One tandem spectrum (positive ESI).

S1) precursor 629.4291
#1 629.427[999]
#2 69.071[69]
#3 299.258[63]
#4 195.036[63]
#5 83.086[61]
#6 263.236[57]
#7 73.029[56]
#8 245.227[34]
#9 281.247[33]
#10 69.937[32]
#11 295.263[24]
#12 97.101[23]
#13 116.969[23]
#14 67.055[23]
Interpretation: Likely formula C38H58N2O4 ([M+Na]+, ion C38H58N2NaO4+). Class: Carboxylic acids and derivatives. Another ion of the same compound would help confirm this. Estimated probability 0.90. Observed at 10.3 min.
Annotated peaks: 67.055 = C5H7+; 69.071 = C5H9+; 73.029 = C3H5O2+; 83.086 = C6H11+; 97.101 = C7H13+; 245.227 = C18H29+; 281.247 = C16H34NaO2+; 299.258 = C18H35O3+; 629.427 = C38H58N2NaO4+ (precursor)

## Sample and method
Sample origin: Homo sapiens
Mass spectrometer: Q-Exactive MS
Study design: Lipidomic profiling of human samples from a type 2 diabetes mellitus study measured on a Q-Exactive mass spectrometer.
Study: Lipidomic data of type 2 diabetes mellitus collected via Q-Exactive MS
